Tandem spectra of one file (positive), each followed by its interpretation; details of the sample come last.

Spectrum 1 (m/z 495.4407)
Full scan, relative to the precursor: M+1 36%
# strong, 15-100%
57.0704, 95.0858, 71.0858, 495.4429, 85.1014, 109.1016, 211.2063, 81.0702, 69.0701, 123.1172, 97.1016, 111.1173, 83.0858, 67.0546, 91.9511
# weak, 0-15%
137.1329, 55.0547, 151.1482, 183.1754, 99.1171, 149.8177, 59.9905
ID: The ion is C31H59O4+. Likely class: Glycerolipids. May be an in-source fragment. Confidence 1.00. Retention 18.6 min. CE 27.5.
Peak formulas, by exact mass: 495.4429 = precursor | 211.2063 = C14H27O+ | 183.1754 = C12H23O+ | 151.1482 = C11H19+ | 137.1329 = C10H17+ | 123.1172 = C9H15+ | 111.1173 = C8H15+ | 109.1016 = C8H13+ | 99.1171 = C7H15+ | 97.1016 = C7H13+ | 95.0858 = C7H11+ | 85.1014 = C6H13+ | 83.0858 = C6H11+ | 81.0702 = C6H9+ | 71.0858 = C5H11+ | 69.0701 = C5H9+ | 67.0546 = C5H7+ | 57.0704 = C4H9+ | 55.0547 = C4H7+

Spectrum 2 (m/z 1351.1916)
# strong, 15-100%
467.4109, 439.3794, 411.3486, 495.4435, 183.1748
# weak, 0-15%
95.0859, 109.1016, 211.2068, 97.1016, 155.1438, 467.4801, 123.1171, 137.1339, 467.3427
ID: Tentative composition C82H160NO12+. Retention 17.7 min. CE 27.5.
Peak formulas, by exact mass: 495.4435 = C31H59O4+ | 467.4109 = C29H55O4+ | 439.3794 = C27H51O4+ | 411.3486 = C25H47O4+ | 211.2068 = C14H27O+ | 183.1748 = C12H23O+ | 109.1016 = C8H13+ | 95.0859 = C7H11+

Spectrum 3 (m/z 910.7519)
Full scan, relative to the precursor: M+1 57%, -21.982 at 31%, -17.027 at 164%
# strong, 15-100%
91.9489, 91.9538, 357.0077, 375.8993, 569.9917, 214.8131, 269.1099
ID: Unknown. Retention 17.2 min. CE 27.5.

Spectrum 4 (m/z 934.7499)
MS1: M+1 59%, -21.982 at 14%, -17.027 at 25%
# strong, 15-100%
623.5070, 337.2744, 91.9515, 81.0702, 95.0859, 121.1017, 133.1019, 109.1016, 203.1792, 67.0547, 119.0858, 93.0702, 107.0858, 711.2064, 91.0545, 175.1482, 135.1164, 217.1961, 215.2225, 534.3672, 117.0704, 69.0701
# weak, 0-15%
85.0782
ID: The ion is C57H101NNaO7+. This ion alone may not settle the call. Confidence 0.92. Retention 18.4 min. CE 27.5.
Peak formulas, by exact mass: 534.3672 = C33H51NaO4+• | 217.1961 = C16H25+ | 175.1482 = C13H19+ | 135.1164 = C10H15+ | 133.1019 = C10H13+ | 121.1017 = C9H13+ | 119.0858 = C9H11+ | 117.0704 = C9H9+ | 109.1016 = C8H13+ | 107.0858 = C8H11+ | 95.0859 = C7H11+ | 93.0702 = C7H9+ | 91.0545 = C7H7+ | 81.0702 = C6H9+ | 69.0701 = C5H9+ | 67.0547 = C5H7+

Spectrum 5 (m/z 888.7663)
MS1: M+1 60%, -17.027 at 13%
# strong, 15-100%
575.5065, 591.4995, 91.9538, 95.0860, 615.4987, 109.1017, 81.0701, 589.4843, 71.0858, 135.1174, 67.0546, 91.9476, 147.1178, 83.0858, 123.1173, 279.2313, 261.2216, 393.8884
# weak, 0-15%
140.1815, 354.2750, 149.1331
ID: Likely formula C55H98O7 ([M+NH4]+, ion C55H102NO7+). Likely class: Glycerolipids. Confidence 0.98. Retention 18.4 min. CE 27.5.
Peak formulas, by exact mass: 615.4987 = C39H67O5+ | 591.4995 = C37H67O5+ | 589.4843 = C37H65O5+ | 575.5065 = C37H67O4+ | 279.2313 = C18H31O2+ | 261.2216 = C18H29O+ | 149.1331 = C11H17+ | 147.1178 = C11H15+ | 135.1174 = C10H15+ | 123.1173 = C9H15+ | 109.1017 = C8H13+ | 95.0860 = C7H11+ | 83.0858 = C6H11+ | 81.0701 = C6H9+ | 71.0858 = C5H11+ | 67.0546 = C5H7+

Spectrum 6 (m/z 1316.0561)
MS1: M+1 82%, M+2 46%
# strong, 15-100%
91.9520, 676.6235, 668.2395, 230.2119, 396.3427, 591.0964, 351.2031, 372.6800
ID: No confident match or formula. Retention 16.4 min. CE 27.5.

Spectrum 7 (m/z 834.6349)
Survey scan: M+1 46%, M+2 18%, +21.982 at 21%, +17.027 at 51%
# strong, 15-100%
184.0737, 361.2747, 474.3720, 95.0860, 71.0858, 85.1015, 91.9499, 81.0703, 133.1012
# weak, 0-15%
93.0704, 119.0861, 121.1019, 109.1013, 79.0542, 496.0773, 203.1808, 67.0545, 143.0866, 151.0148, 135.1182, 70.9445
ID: The ion is C49H89NO7P+. Likely class: Glycerophospholipids. Confidence 0.94. Retention 16.3 min. CE 27.5.
Peak formulas, by exact mass: 474.3720 = C26H53NO4P+ | 361.2747 = C23H37O3+ | 203.1808 = C15H23+ | 184.0737 = C5H15NO4P+ | 143.0866 = C11H11+ | 135.1182 = C10H15+ | 133.1012 = C10H13+ | 121.1019 = C9H13+ | 119.0861 = C9H11+ | 109.1013 = C8H13+ | 95.0860 = C7H11+ | 93.0704 = C7H9+ | 85.1015 = C6H13+ | 81.0703 = C6H9+ | 79.0542 = C6H7+ | 71.0858 = C5H11+ | 67.0545 = C5H7+

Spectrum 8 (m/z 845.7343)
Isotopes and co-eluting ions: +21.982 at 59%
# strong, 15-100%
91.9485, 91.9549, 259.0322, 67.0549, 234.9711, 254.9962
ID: Not annotated. Retention 19.5 min. CE 27.5.

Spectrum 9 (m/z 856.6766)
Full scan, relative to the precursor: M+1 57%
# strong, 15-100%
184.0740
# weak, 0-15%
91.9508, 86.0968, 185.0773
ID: The ion is C49H95NO8P+. Likely class: Glycerophospholipids. Confidence 0.99. Retention 16.6 min. CE 27.5.
Peak formulas, by exact mass: 184.0740 = C5H15NO4P+

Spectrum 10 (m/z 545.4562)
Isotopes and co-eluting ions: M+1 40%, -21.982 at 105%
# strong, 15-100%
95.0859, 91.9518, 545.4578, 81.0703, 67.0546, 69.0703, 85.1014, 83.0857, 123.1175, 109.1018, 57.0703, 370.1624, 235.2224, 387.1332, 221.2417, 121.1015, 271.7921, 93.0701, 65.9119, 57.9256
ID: The ion is C33H62NaO4+. This ion alone may not settle the call. Confidence 0.94. Retention 19.9 min. CE 27.5.
Peak formulas, by exact mass: 545.4578 = precursor | 123.1175 = C9H15+ | 121.1015 = C9H13+ | 109.1018 = C8H13+ | 95.0859 = C7H11+ | 93.0701 = C7H9+ | 85.1014 = C6H13+ | 83.0857 = C6H11+ | 81.0703 = C6H9+ | 69.0703 = C5H9+ | 67.0546 = C5H7+ | 57.0703 = C4H9+

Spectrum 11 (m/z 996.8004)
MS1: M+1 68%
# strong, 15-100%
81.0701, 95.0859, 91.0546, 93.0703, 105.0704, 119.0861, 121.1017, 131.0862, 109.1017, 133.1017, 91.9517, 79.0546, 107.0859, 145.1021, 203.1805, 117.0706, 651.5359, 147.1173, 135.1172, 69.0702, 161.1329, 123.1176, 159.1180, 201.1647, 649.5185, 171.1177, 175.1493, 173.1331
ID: Tentative composition C65H106NO6+. Retention 19.8 min. CE 27.5.
Peak formulas, by exact mass: 651.5359 = C43H71O4+ | 649.5185 = C43H69O4+ | 203.1805 = C15H23+ | 201.1647 = C15H21+ | 175.1493 = C13H19+ | 173.1331 = C13H17+ | 171.1177 = C13H15+ | 161.1329 = C12H17+ | 159.1180 = C12H15+ | 147.1173 = C11H15+ | 145.1021 = C11H13+ | 135.1172 = C10H15+ | 133.1017 = C10H13+ | 131.0862 = C10H11+ | 123.1176 = C9H15+ | 121.1017 = C9H13+ | 119.0861 = C9H11+ | 117.0706 = C9H9+ | 109.1017 = C8H13+ | 107.0859 = C8H11+ | 105.0704 = C8H9+ | 95.0859 = C7H11+ | 93.0703 = C7H9+ | 91.0546 = C7H7+ | 81.0701 = C6H9+ | 79.0546 = C6H7+ | 69.0702 = C5H9+

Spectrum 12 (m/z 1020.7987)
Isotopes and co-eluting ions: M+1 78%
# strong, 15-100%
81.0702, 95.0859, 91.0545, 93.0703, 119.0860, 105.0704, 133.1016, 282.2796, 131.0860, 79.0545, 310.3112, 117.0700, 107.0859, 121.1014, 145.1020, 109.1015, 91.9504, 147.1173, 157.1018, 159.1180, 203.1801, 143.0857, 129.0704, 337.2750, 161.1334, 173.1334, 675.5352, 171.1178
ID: The ion is C67H106NO6+. Likely class: Glycerolipids. Confidence 0.93. Retention 19.5 min. CE 27.5.
Peak formulas, by exact mass: 675.5352 = C45H71O4+ | 337.2750 = C21H37O3+ | 310.3112 = C20H40NO+ | 282.2796 = C18H36NO+ | 203.1801 = C15H23+ | 173.1334 = C13H17+ | 171.1178 = C13H15+ | 161.1334 = C12H17+ | 159.1180 = C12H15+ | 157.1018 = C12H13+ | 147.1173 = C11H15+ | 145.1020 = C11H13+ | 143.0857 = C11H11+ | 133.1016 = C10H13+ | 131.0860 = C10H11+ | 129.0704 = C10H9+ | 121.1014 = C9H13+ | 119.0860 = C9H11+ | 117.0700 = C9H9+ | 109.1015 = C8H13+ | 107.0859 = C8H11+ | 105.0704 = C8H9+ | 95.0859 = C7H11+ | 93.0703 = C7H9+ | 91.0545 = C7H7+ | 81.0702 = C6H9+ | 79.0545 = C6H7+

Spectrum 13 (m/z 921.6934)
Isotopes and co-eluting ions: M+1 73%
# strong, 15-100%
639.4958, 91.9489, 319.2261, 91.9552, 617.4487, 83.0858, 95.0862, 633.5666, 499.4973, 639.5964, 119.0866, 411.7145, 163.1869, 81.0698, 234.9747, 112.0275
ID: Tentative composition C59H94NaO6+. Retention 19.0 min. CE 27.5.
Peak formulas, by exact mass: 639.5964 = C40H79O5+ | 633.5666 = C44H73O2+ | 119.0866 = C9H11+ | 95.0862 = C7H11+ | 83.0858 = C6H11+ | 81.0698 = C6H9+

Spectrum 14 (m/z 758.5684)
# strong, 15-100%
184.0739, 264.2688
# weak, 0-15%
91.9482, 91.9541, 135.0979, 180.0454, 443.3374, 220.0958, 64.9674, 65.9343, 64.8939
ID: Likely formula C42H80NO8P ([M+H]+, ion C42H81NO8P+). Likely class: Glycerophospholipids. Confidence 0.97. Retention 19.3 min. CE 27.5.
Peak formulas, by exact mass: 264.2688 = C18H34N+ | 184.0739 = C5H15NO4P+

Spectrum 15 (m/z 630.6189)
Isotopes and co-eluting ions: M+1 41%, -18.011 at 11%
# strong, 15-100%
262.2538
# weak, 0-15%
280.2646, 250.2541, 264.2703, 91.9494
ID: The ion is C42H80NO2+. Likely class: Fatty Acyls. Confidence 1.00. Retention 17.0 min. CE 27.5.
Peak formulas, by exact mass: 280.2646 = C18H34NO+ | 264.2703 = C18H34N+ | 262.2538 = C18H32N+ | 250.2541 = C17H32N+

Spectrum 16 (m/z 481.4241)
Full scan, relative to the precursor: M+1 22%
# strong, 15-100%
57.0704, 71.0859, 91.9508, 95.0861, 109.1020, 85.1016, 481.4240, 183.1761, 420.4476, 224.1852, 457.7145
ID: The ion is C30H57O4+. Likely class: Glycerolipids. May be an in-source fragment. Confidence 1.00. Retention 19.2 min. CE 27.5.
Peak formulas, by exact mass: 481.4240 = precursor | 183.1761 = C12H23O+ | 109.1020 = C8H13+ | 95.0861 = C7H11+ | 85.1016 = C6H13+ | 71.0859 = C5H11+ | 57.0704 = C4H9+

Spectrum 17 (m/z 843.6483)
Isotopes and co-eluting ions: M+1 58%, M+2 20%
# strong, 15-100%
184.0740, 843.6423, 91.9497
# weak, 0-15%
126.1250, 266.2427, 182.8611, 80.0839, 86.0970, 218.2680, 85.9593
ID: Unknown. Retention 18.3 min. CE 27.5.

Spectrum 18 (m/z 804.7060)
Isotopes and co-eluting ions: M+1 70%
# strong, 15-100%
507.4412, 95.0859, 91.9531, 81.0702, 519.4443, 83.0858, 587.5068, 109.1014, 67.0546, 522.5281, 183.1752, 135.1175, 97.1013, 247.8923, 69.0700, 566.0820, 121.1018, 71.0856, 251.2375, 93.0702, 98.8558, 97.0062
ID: The ion is C50H94NO6+. Likely class: Glycerolipids. Confidence 0.99. Retention 19.3 min. CE 27.5.
Peak formulas, by exact mass: 587.5068 = C38H67O4+ | 522.5281 = C34H68NO2+ | 519.4443 = C33H59O4+ | 507.4412 = C32H59O4+ | 251.2375 = C17H31O+ | 183.1752 = C12H23O+ | 135.1175 = C10H15+ | 121.1018 = C9H13+ | 109.1014 = C8H13+ | 97.1013 = C7H13+ | 95.0859 = C7H11+ | 93.0702 = C7H9+ | 83.0858 = C6H11+ | 81.0702 = C6H9+ | 71.0856 = C5H11+ | 69.0700 = C5H9+ | 67.0546 = C5H7+

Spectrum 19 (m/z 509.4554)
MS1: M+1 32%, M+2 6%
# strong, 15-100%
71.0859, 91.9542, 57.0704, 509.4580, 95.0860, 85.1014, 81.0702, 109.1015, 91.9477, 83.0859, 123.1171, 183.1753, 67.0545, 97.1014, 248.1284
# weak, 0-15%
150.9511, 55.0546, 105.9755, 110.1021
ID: The ion is C32H61O4+. Likely class: Glycerolipids. May be an in-source fragment. Confidence 0.92. Retention 19.2 min. CE 27.5.
Peak formulas, by exact mass: 509.4580 = precursor | 183.1753 = C12H23O+ | 123.1171 = C9H15+ | 109.1015 = C8H13+ | 97.1014 = C7H13+ | 95.0860 = C7H11+ | 85.1014 = C6H13+ | 83.0859 = C6H11+ | 81.0702 = C6H9+ | 71.0859 = C5H11+ | 67.0545 = C5H7+ | 57.0704 = C4H9+ | 55.0546 = C4H7+

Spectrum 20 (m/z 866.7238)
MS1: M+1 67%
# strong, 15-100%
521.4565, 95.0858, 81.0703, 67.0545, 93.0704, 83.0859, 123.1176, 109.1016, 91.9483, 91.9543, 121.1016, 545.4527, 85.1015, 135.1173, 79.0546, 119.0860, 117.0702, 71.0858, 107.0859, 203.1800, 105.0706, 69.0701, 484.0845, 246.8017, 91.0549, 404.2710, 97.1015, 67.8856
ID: Likely formula C55H92O6 ([M+NH4]+, ion C55H96NO6+). Likely class: Glycerolipids. Confidence 0.94. Retention 19.3 min. CE 27.5.
Peak formulas, by exact mass: 521.4565 = C33H61O4+ | 404.2710 = C28H36O2+• | 203.1800 = C15H23+ | 135.1173 = C10H15+ | 123.1176 = C9H15+ | 121.1016 = C9H13+ | 119.0860 = C9H11+ | 117.0702 = C9H9+ | 109.1016 = C8H13+ | 107.0859 = C8H11+ | 105.0706 = C8H9+ | 97.1015 = C7H13+ | 95.0858 = C7H11+ | 93.0704 = C7H9+ | 91.0549 = C7H7+ | 85.1015 = C6H13+ | 83.0859 = C6H11+ | 81.0703 = C6H9+ | 79.0546 = C6H7+ | 71.0858 = C5H11+ | 69.0701 = C5H9+ | 67.0545 = C5H7+

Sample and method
MS platform: Thermo Q Exactive Orbitrap
Run type: pooled QC
Sample metadata: chromatography: Reversed phase; Thermo Acclaim C30 (150 x 2.1mm,3um); material: Blood (plasma)
Data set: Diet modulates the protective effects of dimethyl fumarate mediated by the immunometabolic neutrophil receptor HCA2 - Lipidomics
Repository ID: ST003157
